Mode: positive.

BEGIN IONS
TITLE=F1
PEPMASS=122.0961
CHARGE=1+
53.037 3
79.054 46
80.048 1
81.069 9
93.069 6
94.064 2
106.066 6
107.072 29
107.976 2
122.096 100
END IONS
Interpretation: Ion C8H12N+, likely [M+H]+ of C8H11N; structure open. (p = 0.96). Retention time: 700 s.
Chance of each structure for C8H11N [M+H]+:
2,4,6-Trimethylpyridine, Cc1cc(C)nc(C)c1 (0.48)
2,3,6-trimethylpyridine, Cc1ccc(C)c(C)n1 (0.06)
other (0.46)
Peak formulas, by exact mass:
79.054 C6H7+ (C2H5N lost)
81.069 C6H9+ (C2H3N lost)
93.069 C7H9+ (CH3N lost)
106.066 C7H8N+ (CH4 lost)
107.072 C7H9N+•
122.096 C8H12N+ precursor

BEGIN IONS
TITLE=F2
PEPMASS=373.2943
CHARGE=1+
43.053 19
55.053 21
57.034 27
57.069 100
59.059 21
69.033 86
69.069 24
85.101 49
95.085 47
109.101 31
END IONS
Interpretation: Level 3: related to MG 18:0, with +O -H2 (+13.9793 Da). Likely C21H40O5, observed as [M+H]+. The formula is firmer than the structure. Retention time: 714 s.
Peak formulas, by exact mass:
57.034 C3H5O+
57.069 C4H9+
69.033 C4H5O+
69.069 C5H9+
85.101 C6H13+
95.085 C7H11+
109.101 C8H13+

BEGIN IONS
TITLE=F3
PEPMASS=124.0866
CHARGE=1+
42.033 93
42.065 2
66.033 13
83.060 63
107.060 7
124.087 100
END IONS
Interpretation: Ion formula C6H10N3+; adduct and structure open. (p = 1.00). Retention time: 705 s.
Peak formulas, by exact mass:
42.033 C2H4N+ (C4H6N2 lost)
66.033 C4H4N+ (C2H6N2 lost)
83.060 C4H7N2+ (C2H3N lost)
107.060 C6H7N2+ (NH3 lost)
124.087 C6H10N3+ precursor

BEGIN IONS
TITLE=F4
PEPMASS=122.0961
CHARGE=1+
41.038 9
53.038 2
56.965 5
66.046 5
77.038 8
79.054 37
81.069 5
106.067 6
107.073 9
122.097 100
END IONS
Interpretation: Ion C8H12N+, likely [M+H]+ of C8H11N; structure open. (p = 0.96). Retention time: 703 s.
Chance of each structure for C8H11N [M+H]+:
2,4,6-Trimethylpyridine, Cc1cc(C)nc(C)c1 (0.48)
2,3,6-trimethylpyridine, Cc1ccc(C)c(C)n1 (0.06)
other (0.46)
Peak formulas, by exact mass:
41.038 C3H5+ (C5H7N lost)
53.038 C4H5+ (C4H7N lost)
77.038 C6H5+ (C2H7N lost)
79.054 C6H7+ (C2H5N lost)
81.069 C6H9+ (C2H3N lost)
107.073 C7H9N+•
122.097 C8H12N+ precursor

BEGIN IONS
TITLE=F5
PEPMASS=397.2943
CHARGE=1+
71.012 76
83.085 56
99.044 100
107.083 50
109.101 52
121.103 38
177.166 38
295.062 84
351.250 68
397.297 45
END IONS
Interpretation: Ion formula C23H41O5+; adduct and structure open. (p = 0.93). Retention time: 704 s.
Peak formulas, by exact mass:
71.012 C3H3O2+
83.085 C6H11+
99.044 C5H7O2+
109.101 C8H13+
397.297 C23H41O5+ precursor

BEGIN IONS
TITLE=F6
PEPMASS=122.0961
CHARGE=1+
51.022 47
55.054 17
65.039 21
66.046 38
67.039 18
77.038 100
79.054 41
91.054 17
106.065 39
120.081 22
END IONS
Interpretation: Ion C8H12N+, likely [M+H]+ of C8H11N; structure open. (p = 0.97). Retention time: 700 s.
Chance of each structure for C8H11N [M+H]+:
2,4,6-Trimethylpyridine, Cc1cc(C)nc(C)c1 (0.28)
2,3,6-trimethylpyridine, Cc1ccc(C)c(C)n1 (0.06)
2,3,5-Trimethylpyridine, Cc1cnc(C)c(C)c1 (0.04)
other (0.62)
Peak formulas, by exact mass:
51.022 C4H3+ (C4H9N lost)
55.054 C4H7+ (C4H5N lost)
65.039 C5H5+ (C3H7N lost)
77.038 C6H5+ (C2H7N lost)
79.054 C6H7+ (C2H5N lost)
91.054 C7H7+ (CH5N lost)
106.065 C7H8N+ (CH4 lost)

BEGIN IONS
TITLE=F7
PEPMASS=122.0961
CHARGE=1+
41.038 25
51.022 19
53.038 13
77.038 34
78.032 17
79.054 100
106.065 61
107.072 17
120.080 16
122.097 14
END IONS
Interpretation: Ion C8H12N+, likely [M+H]+ of C8H11N; structure open. Likely class: Pyridines and derivatives. (p = 0.99). Retention time: 692 s.
Chance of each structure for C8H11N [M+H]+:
2,4,6-Trimethylpyridine, Cc1cc(C)nc(C)c1 (0.28)
2,3,6-trimethylpyridine, Cc1ccc(C)c(C)n1 (0.06)
2,3,5-Trimethylpyridine, Cc1cnc(C)c(C)c1 (0.04)
other (0.62)
Peak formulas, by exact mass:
41.038 C3H5+ (C5H7N lost)
51.022 C4H3+ (C4H9N lost)
53.038 C4H5+ (C4H7N lost)
77.038 C6H5+ (C2H7N lost)
79.054 C6H7+ (C2H5N lost)
106.065 C7H8N+ (CH4 lost)
107.072 C7H9N+•
122.097 C8H12N+ precursor

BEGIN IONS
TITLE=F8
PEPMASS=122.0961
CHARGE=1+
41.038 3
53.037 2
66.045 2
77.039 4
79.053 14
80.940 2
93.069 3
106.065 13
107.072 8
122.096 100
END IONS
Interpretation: Ion C8H12N+, likely [M+H]+ of C8H11N; structure open. (p = 0.96). Retention time: 710 s.
Chance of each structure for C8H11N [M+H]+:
2,4,6-Trimethylpyridine, Cc1cc(C)nc(C)c1 (0.48)
2,3,6-trimethylpyridine, Cc1ccc(C)c(C)n1 (0.06)
other (0.46)
Peak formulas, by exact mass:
41.038 C3H5+ (C5H7N lost)
77.039 C6H5+ (C2H7N lost)
79.053 C6H7+ (C2H5N lost)
93.069 C7H9+ (CH3N lost)
106.065 C7H8N+ (CH4 lost)
107.072 C7H9N+•
122.096 C8H12N+ precursor

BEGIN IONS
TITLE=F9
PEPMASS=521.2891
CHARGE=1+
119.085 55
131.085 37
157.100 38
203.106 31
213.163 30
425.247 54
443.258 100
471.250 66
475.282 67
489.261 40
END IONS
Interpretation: Best ion formula, uncertain: C32H41O6+. (p = 0.78). Retention time: 690 s.
Peak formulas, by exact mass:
119.085 C9H11+
131.085 C10H11+
157.100 C12H13+
203.106 C13H15O2+
213.163 C16H21+
425.247 C30H33O2+ (C2H8O4 lost)
443.258 C30H35O3+ (C2H6O3 lost)
471.250 C31H35O4+ (CH6O2 lost)
475.282 C31H39O4+ (CH2O2 lost)
489.261 C31H37O5+ (CH4O lost)

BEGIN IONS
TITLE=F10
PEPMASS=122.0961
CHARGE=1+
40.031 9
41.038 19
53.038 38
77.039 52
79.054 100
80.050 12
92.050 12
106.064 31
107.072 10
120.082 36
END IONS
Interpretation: Ion C8H12N+, likely [M+H]+ of C8H11N; structure open. (p = 0.98). Retention time: 709 s.
Chance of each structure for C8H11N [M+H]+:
2,4,6-Trimethylpyridine, Cc1cc(C)nc(C)c1 (0.16)
2,3,5-Trimethylpyridine, Cc1cnc(C)c(C)c1 (0.09)
2,3,6-trimethylpyridine, Cc1ccc(C)c(C)n1 (0.09)
2,4,5-trimethylpyridine, Cc1cc(C)c(C)cn1 (0.03)
other (0.63)
Peak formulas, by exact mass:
41.038 C3H5+ (C5H7N lost)
53.038 C4H5+ (C4H7N lost)
77.039 C6H5+ (C2H7N lost)
79.054 C6H7+ (C2H5N lost)
80.050 C5H6N+ (C3H6 lost)
92.050 C6H6N+ (C2H6 lost)
106.064 C7H8N+ (CH4 lost)
107.072 C7H9N+•

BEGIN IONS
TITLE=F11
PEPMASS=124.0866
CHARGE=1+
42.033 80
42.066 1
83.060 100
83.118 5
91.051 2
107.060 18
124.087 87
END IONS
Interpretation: Ion formula C6H10N3+; adduct and structure open. (p = 1.00). Retention time: 692 s.
Peak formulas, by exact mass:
42.033 C2H4N+ (C4H6N2 lost)
83.060 C4H7N2+ (C2H3N lost)
107.060 C6H7N2+ (NH3 lost)
124.087 C6H10N3+ precursor

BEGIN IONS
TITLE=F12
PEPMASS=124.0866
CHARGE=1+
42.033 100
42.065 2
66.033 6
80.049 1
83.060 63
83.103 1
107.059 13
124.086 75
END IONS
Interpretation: Ion formula C6H10N3+; adduct and structure open. (p = 1.00). Retention time: 703 s.
Peak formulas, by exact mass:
42.033 C2H4N+ (C4H6N2 lost)
66.033 C4H4N+ (C2H6N2 lost)
83.060 C4H7N2+ (C2H3N lost)
124.086 C6H10N3+ precursor

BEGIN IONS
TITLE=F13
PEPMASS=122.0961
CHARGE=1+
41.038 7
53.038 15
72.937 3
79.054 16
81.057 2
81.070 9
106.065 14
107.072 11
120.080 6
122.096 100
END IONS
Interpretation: Ion formula C8H12N+; adduct and structure open. Likely class: Pyridines and derivatives. (p = 1.00). Retention time: 696 s.
Peak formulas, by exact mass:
41.038 C3H5+ (C5H7N lost)
53.038 C4H5+ (C4H7N lost)
79.054 C6H7+ (C2H5N lost)
81.070 C6H9+ (C2H3N lost)
106.065 C7H8N+ (CH4 lost)
107.072 C7H9N+•
122.096 C8H12N+ precursor

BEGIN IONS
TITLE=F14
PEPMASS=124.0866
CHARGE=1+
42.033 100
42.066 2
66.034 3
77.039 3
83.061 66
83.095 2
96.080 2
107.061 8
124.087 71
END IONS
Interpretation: Ion formula C6H10N3+; adduct and structure open. (p = 0.98). Retention time: 712 s.
Peak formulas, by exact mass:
42.033 C2H4N+ (C4H6N2 lost)
83.061 C4H7N2+ (C2H3N lost)
107.061 C6H7N2+ (NH3 lost)
124.087 C6H10N3+ precursor

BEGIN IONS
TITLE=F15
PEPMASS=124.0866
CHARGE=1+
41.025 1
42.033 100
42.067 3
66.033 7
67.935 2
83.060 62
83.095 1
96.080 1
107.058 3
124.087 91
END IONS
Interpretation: Ion formula C6H10N3+; adduct and structure open. (p = 0.98). Retention time: 691 s.
Peak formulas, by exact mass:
42.033 C2H4N+ (C4H6N2 lost)
66.033 C4H4N+ (C2H6N2 lost)
83.060 C4H7N2+ (C2H3N lost)
124.087 C6H10N3+ precursor

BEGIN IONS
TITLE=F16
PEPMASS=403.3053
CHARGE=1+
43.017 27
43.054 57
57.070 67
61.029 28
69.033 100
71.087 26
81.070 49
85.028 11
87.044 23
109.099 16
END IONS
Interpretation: Ion C22H43O6+, likely [M+H]+ of C22H42O6; structure open. (p = 0.94). Retention time: 693 s.
Chance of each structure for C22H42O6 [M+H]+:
Span 40, CCCCCCCCCCCCCCCC(=O)OCC(O)C1OCC(O)C1O (0.20)
CCCCCCCCCCCCCCCC(=O)OC1COC(CO)C(O)C1O (0.03)
other (0.77)
Peak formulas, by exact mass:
43.017 C2H3O+
43.054 C3H7+
57.070 C4H9+
61.029 C2H5O2+
69.033 C4H5O+
81.070 C6H9+
85.028 C4H5O2+
87.044 C4H7O2+

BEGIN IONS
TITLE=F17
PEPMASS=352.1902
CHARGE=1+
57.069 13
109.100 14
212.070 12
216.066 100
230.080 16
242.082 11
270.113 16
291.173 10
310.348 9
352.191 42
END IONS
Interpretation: Ion formula C22H26NO3+; adduct and structure open. (p = 0.96). Retention time: 705 s.
Peak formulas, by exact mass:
57.069 C4H9+
109.100 C8H13+
212.070 C13H10NO2+
216.066 C12H10NO3+
230.080 C13H12NO3+
270.113 C16H16NO3+ (C6H10 lost)
291.173 C21H23O+ (CH3NO2 lost)
352.191 C22H26NO3+ precursor

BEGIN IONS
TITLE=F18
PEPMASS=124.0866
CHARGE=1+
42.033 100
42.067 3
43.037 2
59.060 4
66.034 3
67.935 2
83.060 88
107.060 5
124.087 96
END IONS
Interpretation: Ion formula C6H10N3+; adduct and structure open. (p = 1.00). Retention time: 707 s.
Peak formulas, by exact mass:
42.033 C2H4N+ (C4H6N2 lost)
83.060 C4H7N2+ (C2H3N lost)
107.060 C6H7N2+ (NH3 lost)
124.087 C6H10N3+ precursor

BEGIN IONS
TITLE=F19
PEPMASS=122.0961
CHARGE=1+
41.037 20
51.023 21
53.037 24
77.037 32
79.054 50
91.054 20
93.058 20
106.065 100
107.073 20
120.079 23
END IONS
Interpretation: Ion C8H12N+, likely [M+H]+ of C8H11N; structure open. (p = 0.96). Retention time: 703 s.
Chance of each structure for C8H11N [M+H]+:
2,4,6-Trimethylpyridine, Cc1cc(C)nc(C)c1 (0.28)
2,3,6-trimethylpyridine, Cc1ccc(C)c(C)n1 (0.06)
2,3,5-Trimethylpyridine, Cc1cnc(C)c(C)c1 (0.04)
other (0.62)
Peak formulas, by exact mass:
51.023 C4H3+ (C4H9N lost)
77.037 C6H5+ (C2H7N lost)
79.054 C6H7+ (C2H5N lost)
91.054 C7H7+ (CH5N lost)
93.058 C6H7N+•
106.065 C7H8N+ (CH4 lost)
107.073 C7H9N+•

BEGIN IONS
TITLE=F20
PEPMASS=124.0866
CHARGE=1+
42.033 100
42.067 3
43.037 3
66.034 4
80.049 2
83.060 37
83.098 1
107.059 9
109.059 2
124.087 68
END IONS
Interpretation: Ion formula C6H10N3+; adduct and structure open. (p = 1.00). Retention time: 715 s.
Peak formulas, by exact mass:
42.033 C2H4N+ (C4H6N2 lost)
66.034 C4H4N+ (C2H6N2 lost)
83.060 C4H7N2+ (C2H3N lost)
107.059 C6H7N2+ (NH3 lost)
124.087 C6H10N3+ precursor

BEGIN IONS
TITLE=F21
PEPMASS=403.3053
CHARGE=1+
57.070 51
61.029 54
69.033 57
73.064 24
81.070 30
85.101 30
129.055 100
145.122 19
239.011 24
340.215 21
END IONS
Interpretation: Ion formula C22H43O6+; adduct and structure open. (p = 0.96). Retention time: 693 s.
Chance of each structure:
Span 40, CCCCCCCCCCCCCCCC(=O)OCC(O)C1OCC(O)C1O as [M+H]+ (0.10)
2,3,4,5,6-pentahydroxyhexyl hexadecanoate, CCCCCCCCCCCCCCCC(=O)OCC(O)C(O)C(O)C(O)CO as [M+H-H2O]+ (0.10)
[5-(1,2-dihydroxyethyl)-4-hydroxyoxolan-3-yl] hexadecanoate, CCCCCCCCCCCCCCCC(=O)OC1COC(C(O)CO)C1O as [M+H]+ (0.06)
CC(C)CCCCCCCCCCCCC(=O)OC(CO)C1OCC(O)C1O as [M+H]+ (0.04)
CCCCCCCCCCCCCCCC(=O)OC(CO)C1OCC(O)C1O as [M+H]+ (0.04)
other (0.66)
Peak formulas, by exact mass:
57.070 C4H9+
61.029 C2H5O2+
69.033 C4H5O+
73.064 C4H9O+
81.070 C6H9+
85.101 C6H13+
129.055 C6H9O3+
145.122 C8H17O2+

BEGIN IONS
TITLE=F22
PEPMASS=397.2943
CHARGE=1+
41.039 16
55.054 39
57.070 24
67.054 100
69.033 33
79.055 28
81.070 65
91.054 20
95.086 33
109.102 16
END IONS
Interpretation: Ion formula C23H41O5+; adduct and structure open. (p = 1.00). Retention time: 697 s.
Peak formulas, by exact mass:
41.039 C3H5+
55.054 C4H7+
57.070 C4H9+
67.054 C5H7+
69.033 C4H5O+
79.055 C6H7+
81.070 C6H9+
91.054 C7H7+
95.086 C7H11+
109.102 C8H13+

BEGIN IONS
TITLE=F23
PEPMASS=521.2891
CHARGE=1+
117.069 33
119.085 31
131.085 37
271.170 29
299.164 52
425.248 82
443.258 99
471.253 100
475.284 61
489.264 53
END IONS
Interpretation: Best ion formula, uncertain: C32H41O6+. (p = 0.78). Retention time: 689 s.
Peak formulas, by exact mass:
117.069 C9H9+
119.085 C9H11+
131.085 C10H11+
271.170 C18H23O2+
299.164 C19H23O3+
425.248 C30H33O2+ (C2H8O4 lost)
443.258 C30H35O3+ (C2H6O3 lost)
471.253 C31H35O4+ (CH6O2 lost)
475.284 C31H39O4+ (CH2O2 lost)
489.264 C31H37O5+ (CH4O lost)

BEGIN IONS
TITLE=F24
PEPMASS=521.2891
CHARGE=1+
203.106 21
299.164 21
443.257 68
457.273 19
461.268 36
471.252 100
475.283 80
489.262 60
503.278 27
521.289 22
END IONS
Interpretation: Ion formula C32H41O6+; adduct and structure open. (p = 0.92). Retention time: 690 s.
Peak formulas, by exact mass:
203.106 C13H15O2+
299.164 C19H23O3+
443.257 C30H35O3+ (C2H6O3 lost)
457.273 C31H37O3+ (CH2O2 + H2O lost)
461.268 C30H37O4+ (C2H4O2 lost)
471.252 C31H35O4+ (CH6O2 lost)
475.283 C31H39O4+ (CH2O2 lost)
489.262 C31H37O5+ (CH4O lost)
503.278 C32H39O5+ (H2O lost)
521.289 C32H41O6+ precursor

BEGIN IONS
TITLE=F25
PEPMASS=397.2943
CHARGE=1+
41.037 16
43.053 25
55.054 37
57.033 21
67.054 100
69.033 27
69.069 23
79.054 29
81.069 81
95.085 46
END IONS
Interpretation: Ion formula C23H41O5+; adduct and structure open. (p = 1.00). Retention time: 699 s.
Peak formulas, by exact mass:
43.053 C3H7+
55.054 C4H7+
57.033 C3H5O+
67.054 C5H7+
69.033 C4H5O+
69.069 C5H9+
79.054 C6H7+
81.069 C6H9+
95.085 C7H11+

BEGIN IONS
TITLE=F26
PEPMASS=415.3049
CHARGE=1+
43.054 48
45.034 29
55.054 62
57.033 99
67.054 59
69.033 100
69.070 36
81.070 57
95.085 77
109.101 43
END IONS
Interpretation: Ion C23H43O6+, likely [M+H]+ of C23H42O6; structure open. (p = 0.79). Retention time: 697 s.
Peak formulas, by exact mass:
43.054 C3H7+
45.034 C2H5O+
55.054 C4H7+
57.033 C3H5O+
67.054 C5H7+
69.033 C4H5O+
69.070 C5H9+
81.070 C6H9+
95.085 C7H11+
109.101 C8H13+

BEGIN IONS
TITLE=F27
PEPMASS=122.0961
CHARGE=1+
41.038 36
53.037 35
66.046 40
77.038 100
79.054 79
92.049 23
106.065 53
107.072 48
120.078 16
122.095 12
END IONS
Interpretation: Ion C8H12N+, likely [M+H]+ of C8H11N; structure open. (p = 0.99). Retention time: 710 s.
Chance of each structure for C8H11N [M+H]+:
2,4,6-Trimethylpyridine, Cc1cc(C)nc(C)c1 (0.28)
2,3,6-trimethylpyridine, Cc1ccc(C)c(C)n1 (0.06)
2,3,5-Trimethylpyridine, Cc1cnc(C)c(C)c1 (0.04)
other (0.62)
Peak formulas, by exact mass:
41.038 C3H5+ (C5H7N lost)
77.038 C6H5+ (C2H7N lost)
79.054 C6H7+ (C2H5N lost)
92.049 C6H6N+ (C2H6 lost)
106.065 C7H8N+ (CH4 lost)
107.072 C7H9N+•
122.095 C8H12N+ precursor

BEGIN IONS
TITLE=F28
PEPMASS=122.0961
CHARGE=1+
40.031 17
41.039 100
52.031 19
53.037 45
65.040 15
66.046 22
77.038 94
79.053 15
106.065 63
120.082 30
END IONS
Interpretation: Ion C8H12N+, likely [M+H]+ of C8H11N; structure open. Likely class: Pyridines and derivatives. (p = 0.96). Retention time: 707 s.
Chance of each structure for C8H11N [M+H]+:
2,4,6-Trimethylpyridine, Cc1cc(C)nc(C)c1 (0.28)
2,3,6-trimethylpyridine, Cc1ccc(C)c(C)n1 (0.06)
2,3,5-Trimethylpyridine, Cc1cnc(C)c(C)c1 (0.04)
other (0.62)
Peak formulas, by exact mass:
41.039 C3H5+ (C5H7N lost)
53.037 C4H5+ (C4H7N lost)
77.038 C6H5+ (C2H7N lost)
106.065 C7H8N+ (CH4 lost)

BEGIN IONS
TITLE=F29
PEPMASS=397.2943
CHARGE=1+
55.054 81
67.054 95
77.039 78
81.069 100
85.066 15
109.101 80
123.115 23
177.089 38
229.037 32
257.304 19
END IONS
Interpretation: Ion formula C23H41O5+; adduct and structure open. (p = 0.93). Retention time: 704 s.
Peak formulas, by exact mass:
55.054 C4H7+
67.054 C5H7+
77.039 C6H5+
81.069 C6H9+
85.066 C5H9O+
109.101 C8H13+

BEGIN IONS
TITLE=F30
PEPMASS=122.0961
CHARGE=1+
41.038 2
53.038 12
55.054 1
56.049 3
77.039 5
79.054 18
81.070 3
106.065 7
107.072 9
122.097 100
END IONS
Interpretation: Ion formula C8H12N+; adduct and structure open. Likely class: Pyridines and derivatives. (p = 1.00). Retention time: 713 s.
Peak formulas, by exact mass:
41.038 C3H5+ (C5H7N lost)
53.038 C4H5+ (C4H7N lost)
55.054 C4H7+ (C4H5N lost)
56.049 C3H6N+ (C5H6 lost)
77.039 C6H5+ (C2H7N lost)
79.054 C6H7+ (C2H5N lost)
81.070 C6H9+ (C2H3N lost)
106.065 C7H8N+ (CH4 lost)
107.072 C7H9N+•
122.097 C8H12N+ precursor

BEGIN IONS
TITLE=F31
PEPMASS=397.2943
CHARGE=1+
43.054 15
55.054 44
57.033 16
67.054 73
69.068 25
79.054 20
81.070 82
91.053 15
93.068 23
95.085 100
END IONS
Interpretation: Ion formula C23H41O5+; adduct and structure open. (p = 1.00). Retention time: 701 s.
Peak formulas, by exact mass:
43.054 C3H7+
55.054 C4H7+
57.033 C3H5O+
67.054 C5H7+
79.054 C6H7+
81.070 C6H9+
95.085 C7H11+

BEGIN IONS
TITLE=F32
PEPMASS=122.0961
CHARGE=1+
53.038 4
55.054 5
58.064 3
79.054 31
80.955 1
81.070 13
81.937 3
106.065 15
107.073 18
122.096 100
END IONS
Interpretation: Ion formula C8H12N+; adduct and structure open. Likely class: Pyridines and derivatives. (p = 1.00). Retention time: 706 s.
Peak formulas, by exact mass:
53.038 C4H5+ (C4H7N lost)
55.054 C4H7+ (C4H5N lost)
58.064 C3H8N+ (C5H4 lost)
79.054 C6H7+ (C2H5N lost)
81.070 C6H9+ (C2H3N lost)
106.065 C7H8N+ (CH4 lost)
107.073 C7H9N+•
122.096 C8H12N+ precursor

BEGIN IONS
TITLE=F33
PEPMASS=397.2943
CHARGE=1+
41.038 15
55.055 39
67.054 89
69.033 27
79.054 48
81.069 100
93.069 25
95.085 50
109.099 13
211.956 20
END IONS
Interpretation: Ion formula C23H41O5+; adduct and structure open. (p = 1.00). Retention time: 696 s.
Peak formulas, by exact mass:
41.038 C3H5+
55.055 C4H7+
67.054 C5H7+
69.033 C4H5O+
79.054 C6H7+
81.069 C6H9+
95.085 C7H11+

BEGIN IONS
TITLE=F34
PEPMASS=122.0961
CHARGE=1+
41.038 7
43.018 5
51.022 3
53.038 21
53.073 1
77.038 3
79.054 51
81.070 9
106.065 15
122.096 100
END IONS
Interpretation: Ion C8H12N+, likely [M+H]+ of C8H11N; structure open. (p = 0.96). Retention time: 692 s.
Chance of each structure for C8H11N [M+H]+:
2,4,6-Trimethylpyridine, Cc1cc(C)nc(C)c1 (0.48)
2,3,6-trimethylpyridine, Cc1ccc(C)c(C)n1 (0.06)
other (0.46)
Peak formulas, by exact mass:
41.038 C3H5+ (C5H7N lost)
51.022 C4H3+ (C4H9N lost)
53.038 C4H5+ (C4H7N lost)
77.038 C6H5+ (C2H7N lost)
79.054 C6H7+ (C2H5N lost)
81.070 C6H9+ (C2H3N lost)
106.065 C7H8N+ (CH4 lost)
122.096 C8H12N+ precursor

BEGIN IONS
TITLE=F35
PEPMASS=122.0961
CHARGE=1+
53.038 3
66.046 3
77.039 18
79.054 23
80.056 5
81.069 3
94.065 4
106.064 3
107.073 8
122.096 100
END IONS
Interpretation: Ion C8H12N+, likely [M+H]+ of C8H11N; structure open. (p = 0.95). Retention time: 707 s.
Chance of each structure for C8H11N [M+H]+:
2,4,6-Trimethylpyridine, Cc1cc(C)nc(C)c1 (0.48)
2,3,6-trimethylpyridine, Cc1ccc(C)c(C)n1 (0.06)
other (0.46)
Peak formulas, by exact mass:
53.038 C4H5+ (C4H7N lost)
77.039 C6H5+ (C2H7N lost)
79.054 C6H7+ (C2H5N lost)
81.069 C6H9+ (C2H3N lost)
94.065 C6H8N+ (C2H4 lost)
106.064 C7H8N+ (CH4 lost)
107.073 C7H9N+•
122.096 C8H12N+ precursor

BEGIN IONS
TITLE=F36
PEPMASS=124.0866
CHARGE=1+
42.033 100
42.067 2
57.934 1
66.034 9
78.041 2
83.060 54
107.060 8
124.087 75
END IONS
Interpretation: Ion formula C6H10N3+; adduct and structure open. (p = 1.00). Retention time: 709 s.
Peak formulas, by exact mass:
42.033 C2H4N+ (C4H6N2 lost)
66.034 C4H4N+ (C2H6N2 lost)
83.060 C4H7N2+ (C2H3N lost)
107.060 C6H7N2+ (NH3 lost)
124.087 C6H10N3+ precursor

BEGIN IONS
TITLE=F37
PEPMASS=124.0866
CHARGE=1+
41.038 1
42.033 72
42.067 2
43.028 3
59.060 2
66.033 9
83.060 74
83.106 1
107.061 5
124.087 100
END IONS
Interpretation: Ion formula C6H10N3+; adduct and structure open. (p = 0.98). Retention time: 694 s.
Peak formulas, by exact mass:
42.033 C2H4N+ (C4H6N2 lost)
66.033 C4H4N+ (C2H6N2 lost)
83.060 C4H7N2+ (C2H3N lost)
107.061 C6H7N2+ (NH3 lost)
124.087 C6H10N3+ precursor

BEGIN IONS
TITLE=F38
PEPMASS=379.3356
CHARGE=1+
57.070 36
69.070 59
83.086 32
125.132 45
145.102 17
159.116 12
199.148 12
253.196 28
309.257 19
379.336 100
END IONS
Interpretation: Ion formula C28H43+; adduct and structure open. (p = 1.00). Retention time: 715 s.
Chance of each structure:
Ergosterol, CC(C)C(C)C=CC(C)C1CCC2C3=CC=C4CC(O)CCC4(C)C3CCC21C as [M+H-H2O]+ (0.26)
CC(C)C(C)C=CC(C)C1CCC2C3C(O)C=C4CC(O)CCC4(C)C3CCC12C as [M+H-2H2O]+ (0.08)
CC1=C(C=CC2=CCCC3(C)C2CCC3C(C)C=CC(C)C(C)C)CC(O)CC1 as [M+H-H2O]+ (0.04)
ergosta-7,22-diene-3beta,6beta-diol, CC(C)C(C)C=CC(C)C1CCC2C3=CC(O)C4CC(O)CCC4(C)C3CCC21C as [M+H-2H2O]+ (0.03)
other (0.59)
Peak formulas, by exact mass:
57.070 C4H9+
69.070 C5H9+
83.086 C6H11+
125.132 C9H17+
145.102 C11H13+
159.116 C12H15+
199.148 C15H19+
309.257 C23H33+ (C5H10 lost)
379.336 C28H43+ precursor

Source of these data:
Organism or sample type: Aspergillus section Flavi
Instrument: Agilent Quadrupole Time-of-Flight LC/MS
Preparation in this study: Three-point inoculation on CYA, 7 days at 25 C in the dark; plugs extracted with isopropanol:ethyl acetate (1:3) with 1% formic acid, sonicated, dried, redissolved in methanol; Agilent QTOF LC-MS/MS, positive ESI.
Sample: medium: Czapek yeast agar (CYA); material: agar culture plugs; time: 7 days; extract: isopropanol:ethyl acetate (1:3) with 1% formic acid
Data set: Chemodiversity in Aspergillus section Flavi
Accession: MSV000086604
